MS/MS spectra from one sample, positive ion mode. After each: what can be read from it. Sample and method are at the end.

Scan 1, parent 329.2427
87.0440	4 <C4H7O2+>
127.0751	100 <C7H11O2+>
142.1588	4 <C9H20N+ (loss of C8H13NO4)>
185.1644	26 <C10H21N2O+ (loss of C7H12O3)>
243.2062	4 <C13H27N2O2+ (loss of C4H6O2)>
329.2426	50 <C17H33N2O4+ precursor>
ID: Tentative composition C17H33N2O4+. RT = 179 s

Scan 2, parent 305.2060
88.0392	15 <C3H6NO2+>
98.0962	20 <C6H12N+>
112.0755	12 <C6H10NO+ (loss of C8H19NO4)>
126.0911	10 <C7H12NO+ (loss of C7H17NO4)>
126.1274	6 <C8H16N+ (loss of C6H13NO5)>
168.1380	100 <C10H18NO+ (loss of C4H11NO4)>
185.1644	16 <C10H21N2O+ (loss of C4H8O4)>
211.1436	20 <C11H19N2O2+ (loss of C3H10O3)>
229.1544	13 <C11H21N2O3+ (loss of C3H8O2)>
229.1896	5
243.1698	59 <C12H23N2O3+ (loss of C2H6O2)>
255.1697	5 <C13H23N2O3+ (loss of CH6O2)>
273.1801	27 <C13H25N2O4+ (loss of CH4O)>
ID: Likely formula C14H28N2O5 ([M+H]+, ion C14H29N2O5+). RT = 183 s

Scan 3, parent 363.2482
83.0854	4 <C6H11+>
98.0962	7 <C6H12N+>
102.0547	4 <C4H8NO2+>
112.0754	9 <C6H10NO+>
112.1118	6 <C7H14N+>
126.0910	5 <C7H12NO+>
126.1274	4 <C8H16N+>
142.1587	30 <C9H20N+>
159.1853	8 <C9H23N2+>
168.1379	35 <C10H18NO+ (loss of C7H17NO5)>
185.1644	100 <C10H21N2O+ (loss of C7H14O5)>
226.1797	10 <C13H24NO2+ (loss of C4H11NO4)>
243.2061	62 <C13H27N2O2+ (loss of C4H8O4)>
261.2165	18 <C13H29N2O3+ (loss of C4H6O3)>
269.1851	15 <C14H25N2O3+ (loss of C3H10O3)>
287.1956	66 <C14H27N2O4+ (loss of C3H8O2)>
345.2377	5 <C17H33N2O5+ (loss of H2O)>
ID: Likely formula C17H34N2O6 ([M+H]+, ion C17H35N2O6+). RT = 183 s.
Possible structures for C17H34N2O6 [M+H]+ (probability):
- O=C(NCCCCCCCCCNC(=O)OCCCO)OCCCO (in silico): 0.15
- other: 0.85

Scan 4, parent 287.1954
83.0492	6 <C5H7O+>
83.0857	9 <C6H11+>
98.0964	15 <C6H12N+ (loss of C8H15NO4)>
102.0549	13 <C4H8NO2+ (loss of C10H19NO2)>
112.0756	16 <C6H10NO+ (loss of C8H17NO3)>
112.1120	7 <C7H14N+ (loss of C7H13NO4)>
126.0911	10 <C7H12NO+ (loss of C7H15NO3)>
126.1275	7 <C8H16N+ (loss of C6H11NO4)>
133.0857	5
140.1428	5 <C9H18N+ (loss of C5H9NO4)>
142.1589	22 <C9H20N+ (loss of C5H7NO4)>
151.1117	5 <C10H15O+ (loss of C4H12N2O3)>
168.1380	46 <C10H18NO+ (loss of C4H9NO3)>
185.1645	100 <C10H21N2O+ (loss of C4H6O3)>
226.1800	28 <C13H24NO2+ (loss of CH3NO2)>
243.2063	90 <C13H27N2O2+ (loss of CO2)>
269.1855	17 <C14H25N2O3+ (loss of H2O)>
287.1960	36 <C14H27N2O4+ precursor>
ID: Composition C14H27N2O4+; not identified further. RT = 185 s

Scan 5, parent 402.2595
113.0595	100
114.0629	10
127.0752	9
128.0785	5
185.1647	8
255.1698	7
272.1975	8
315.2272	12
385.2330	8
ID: No annotation. RT = 187 s

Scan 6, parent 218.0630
93.0572	5
140.0162	66 <C6H6NOS+ (loss of C6H6)>
167.0727	39 <C12H9N+•>
184.0752	4 <C12H10NO+ (loss of H2S)>
199.0447	63 <C12H9NS+•>
200.0525	100 <C12H10NS+ (loss of H2O)>
201.0603	11 <C12H11NS+•>
218.0633	47 <C12H12NOS+ precursor>
ID: Likely formula C12H11NOS ([M+H]+, ion C12H12NOS+). RT = 190 s.
Possible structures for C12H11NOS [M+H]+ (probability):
- 2-(benzenesulfinyl)aniline, Nc1ccccc1S(=O)c1ccccc1: 0.30
- N-(2-phenylsulfanylphenyl)hydroxylamine, ONc1ccccc1Sc1ccccc1: 0.11
- 3-benzyl-1-hydroxypyridine-2-thione, On1cccc(Cc2ccccc2)c1=S: 0.08
- other: 0.51

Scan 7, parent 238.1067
142.1227	5
150.0548	13 <C8H8NO2+ (loss of C4H8O2)>
164.0705	11 <C9H10NO2+ (loss of C3H6O2)>
178.0860	100 <C10H12NO2+ (loss of C2H4O2)>
192.0653	7 <C10H10NO3+ (loss of C2H6O)>
192.1018	5 <C11H14NO2+ (loss of CH2O2)>
197.0994	7
238.1071	15 <C12H16NO4+ precursor>
ID: Composition C12H16NO4+; not identified further. RT = 193 s

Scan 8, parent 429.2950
109.1010	32 <C8H13+>
111.1166	15 <C8H15+>
118.0497	5 <C4H8NO3+>
137.0958	15 <C9H13O+>
142.1588	9 <C9H20N+>
155.1064	18 <C9H15O2+>
159.1852	6 <C9H23N2+>
168.1380	17 <C10H18NO+>
182.1173	25 <C10H16NO2+>
185.1645	42 <C10H21N2O+>
194.1172	5 <C11H16NO2+>
227.1271	5 <C12H19O4+>
229.1908	7 <C12H25N2O2+>
247.2012	42 <C12H27N2O3+ (loss of C10H14O3)>
306.2418	18 <C19H32NO2+ (loss of C3H9NO4)>
321.2530	48 <C19H33N2O2+ (loss of C3H8O4)>
349.2481	87 <C20H33N2O3+ (loss of C2H8O3)>
367.2584	29 <C20H35N2O4+ (loss of C2H6O2)>
411.2847	100 <C22H39N2O5+ (loss of H2O)>
429.2952	23 <C22H41N2O6+ precursor>
ID: Likely formula C22H40N2O6 ([M+H]+, ion C22H41N2O6+). RT = 196 s

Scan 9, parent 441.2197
113.0595	7 <C6H9O2+>
250.1409	6 <C12H21NNaO3+ (loss of C7H13NO5)>
336.1775	100 <C16H27NNaO5+ (loss of C3H7NO3)>
339.1886	67 <C15H28N2NaO5+ (loss of C4H6O3)>
441.2201	49 <C19H34N2NaO8+ precursor>
ID: Likely formula C19H34N2O8 ([M+Na]+, ion C19H34N2NaO8+). RT = 201 s

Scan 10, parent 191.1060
91.0541	15 <C7H7+ (loss of C5H8O2)>
105.9628	9
119.0490	100 <C8H7O+ (loss of C4H8O)>
131.0489	16 <C9H7O+ (loss of C3H8O)>
159.0808	4 <C11H11O+ (loss of CH4O)>
161.0959	53 <C11H13O+ (loss of CH2O)>
173.0957	15 <C12H13O+ (loss of H2O)>
191.1053	7 <C12H15O2+ precursor>
ID: Composition C12H15O2+; not identified further. RT = 207 s

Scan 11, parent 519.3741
142.1588	8 <C9H20N+>
159.1853	4 <C9H23N2+>
168.1380	19 <C10H18NO+>
185.1644	100 <C10H21N2O+>
247.2010	38 <C12H27N2O3+>
255.1697	6 <C13H23N2O3+>
395.3010	47 <C20H43O7+ (loss of C5H8N4)>
413.3478	8 <C22H45N4O3+ (loss of C3H6O4)>
457.3375	21 <C23H45N4O5+ (loss of C2H6O2)>
519.3740	8 <C25H51N4O7+ precursor>
ID: Likely formula C25H50N4O7 ([M+H]+, ion C25H51N4O7+). RT = 208 s.
Possible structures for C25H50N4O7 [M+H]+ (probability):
- O=C(NCCCCCCCCCNC(=O)OCCO)NCCCCCCCCCNC(=O)OCCO (in silico): 0.20
- other: 0.80

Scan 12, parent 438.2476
89.0596	5 <C4H9O2+>
135.0801	10 <C9H11O+>
151.0751	76 <C9H11O2+>
159.0802	56 <C11H11O+>
177.0907	100 <C11H13O2+>
195.1012	22 <C11H15O3+>
271.1540	5 <C14H23O5+ (loss of C9H13NO2)>
ID: Likely formula C23H32O7 ([M+NH4]+, ion C23H36NO7+). RT = 209 s

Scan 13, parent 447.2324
88.0392	17 <C3H6NO2+>
113.0594	4 <C6H9O2+>
129.0544	7 <C6H9O3+>
142.1588	4 <C9H20N+>
157.0493	5 <C7H9O4+>
157.0857	8 <C8H13O3+>
168.1380	5 <C10H18NO+>
177.0907	8 <C11H13O2+>
201.0753	6 <C9H13O5+>
212.1642	8 <C12H22NO2+>
219.0860	10 <C9H15O6+>
229.1906	11 <C12H25N2O2+>
255.1697	100 <C13H23N2O3+ (loss of C7H12O6)>
273.1801	11 <C13H25N2O4+ (loss of C7H10O5)>
317.2055	4 <C15H29N2O5+ (loss of C5H6O4)>
447.2328	20 <C20H35N2O9+ precursor>
ID: Tentative composition C20H35N2O9+. Another ion of the same compound would help confirm this. RT = 211 s

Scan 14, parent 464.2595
88.0392	11 <C3H6NO2+>
113.0595	9 <C6H9O2+>
129.0545	6 <C6H9O3+>
159.0802	6 <C11H11O+>
177.0907	19 <C11H13O2+>
201.0753	5 <C9H13O5+>
212.1640	5 <C12H22NO2+>
219.0860	8 <C9H15O6+>
229.1907	11 <C12H25N2O2+>
237.0757	5 <C12H13O5+>
255.1699	100 <C13H23N2O3+>
273.1803	13 <C13H25N2O4+ (loss of C7H13NO5)>
429.2220	8 <C20H33N2O8+ (loss of H2O + NH3)>
447.2329	37 <C20H35N2O9+ (loss of NH3)>
ID: Tentative composition C20H38N3O9+. Another ion of the same compound would help confirm this. RT = 211 s

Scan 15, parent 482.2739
89.0596	15 <C4H9O2+>
121.0645	4 <C8H9O+>
133.0857	9 <C6H13O3+>
135.0802	17 <C9H11O+>
151.0751	100 <C9H11O2+>
159.0803	33 <C11H11O+>
161.0958	6 <C11H13O+>
177.0907	84 <C11H13O2+>
195.1012	6 <C11H15O3+>
203.1063	7 <C13H15O2+>
221.1171	8 <C13H17O3+>
315.1818	16 <C19H25NO3+•>
355.2112	7 <C19H31O6+ (loss of C6H9NO2)>
ID: Likely formula C25H36O8 ([M+NH4]+, ion C25H40NO8+). RT = 213 s

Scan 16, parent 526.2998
89.0596	29 <C4H9O2+>
121.0645	4 <C8H9O+>
133.0856	18 <C6H13O3+>
135.0801	8 <C9H11O+>
151.0751	67 <C9H11O2+>
159.0802	48 <C11H11O+>
161.0959	10 <C11H13O+>
173.0958	20 <C12H13O+>
177.0907	100 <C11H13O2+>
271.1318	4 <C17H19O3+>
359.2065	12 <C18H31O7+ (loss of C9H13NO2)>
399.2378	5 <C21H35O7+ (loss of C6H9NO2)>
ID: Tentative composition C27H44NO9+. RT = 215 s

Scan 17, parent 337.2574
75.0442	5 <C3H7O2+>
85.0648	22 <C5H9O+>
87.0804	98 <C5H11O+>
101.0959	5 <C6H13O+>
103.0752	12 <C5H11O2+>
115.0752	9 <C6H11O2+>
117.0908	45 <C6H13O2+>
127.1116	9 <C8H15O+>
129.1271	8 <C8H17O+>
143.1065	14 <C8H15O2+ (loss of C9H22O4)>
145.1221	100 <C8H17O2+ (loss of C9H20O4)>
203.1638	28 <C11H23O3+ (loss of C6H14O3)>
261.2052	9 <C14H29O4+ (loss of C3H8O2)>
337.2574	11 <C17H37O6+ precursor>
ID: Likely formula C17H36O6 ([M+H]+, ion C17H37O6+). RT = 217 s.
Possible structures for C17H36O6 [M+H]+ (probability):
- CCOCC(C)OCC(C)OCC(C)OCC(C)OCC(C)O: 0.34
- CCOC(C)COC(C)COC(C)COC(C)COC(C)CO: 0.08
- other: 0.58

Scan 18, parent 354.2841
85.0647	15 <C5H9O+>
87.0804	77 <C5H11O+>
101.0958	4 <C6H13O+>
103.0751	14 <C5H11O2+>
115.0751	10 <C6H11O2+>
117.0908	45 <C6H13O2+>
127.1113	5 <C8H15O+>
129.1273	9 <C8H17O+>
143.1065	17 <C8H15O2+>
145.1220	100 <C8H17O2+>
173.1538	10 <C10H21O2+ (loss of C7H19NO4)>
175.1319	5 <C9H19O3+ (loss of C8H21NO3)>
203.1638	59
261.2051	22 <C14H29O4+ (loss of C3H11NO2)>
337.2578	83 <C17H37O6+ (loss of NH3)>
ID: Likely formula C17H36O6 ([M+NH4]+, ion C17H40NO6+). RT = 217 s.
Possible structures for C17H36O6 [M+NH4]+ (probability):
- CCOCC(C)OCC(C)OCC(C)OCC(C)OCC(C)O: 0.10
- other: 0.90

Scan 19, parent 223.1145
135.0801	5 <C9H11O+ (loss of C4H8S)>
151.0573	16 <C9H11S+ (loss of C4H8O)>
157.1009	8 <C12H13+ (loss of CH6OS)>
162.0495	6
163.0573	100 <C10H11S+ (loss of C3H8O)>
172.1243	44 <C13H16+•>
176.0651	12 <C11H12S+•>
177.0728	64 <C11H13S+ (loss of C2H6O)>
205.1041	20 <C13H17S+ (loss of H2O)>
223.1147	61 <C13H19OS+ precursor>
ID: Composition C13H19OS+; not identified further. RT = 219 s

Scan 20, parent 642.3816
87.0439	6 <C4H7O2+>
89.0596	99 <C4H9O2+>
121.0646	13 <C8H9O+>
133.0645	5 <C9H9O+>
133.0856	100 <C6H13O3+>
135.0801	32 <C9H11O+>
147.0801	10 <C10H11O+>
161.0958	69 <C11H13O+>
163.1113	5 <C11H15O+>
165.0908	4 <C10H13O2+>
177.1119	14 <C8H17O4+>
187.1114	14 <C13H15O+>
205.1220	11 <C13H17O2+>
209.1169	9 <C12H17O3+>
223.1325	37 <C13H19O3+>
249.1480	40 <C15H21O3+>
267.1584	67 <C15H23O4+>
293.1738	19 <C17H25O4+>
311.1842	23 <C17H27O5+>
355.2109	7 <C19H31O6+>
ID: Likely formula C33H52O11 ([M+NH4]+, ion C33H56NO11+). RT = 220 s.
Possible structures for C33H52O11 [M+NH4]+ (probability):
- CC(C)(c1ccc(OCCOCCOCCOCCO)cc1)c1ccc(OCCOCCOCCOCCOCCO)cc1 (in silico): 0.19
- other: 0.81

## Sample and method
Organism: Homo sapiens
Instrument: Q Exactive
Preparation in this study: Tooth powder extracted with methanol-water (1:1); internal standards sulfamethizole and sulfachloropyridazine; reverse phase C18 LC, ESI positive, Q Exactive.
Material: tooth powder
Clinical group: no disease reported
Extract: methanol-water (1:1)
Method: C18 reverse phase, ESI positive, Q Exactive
Project: phase2 1000 teeth
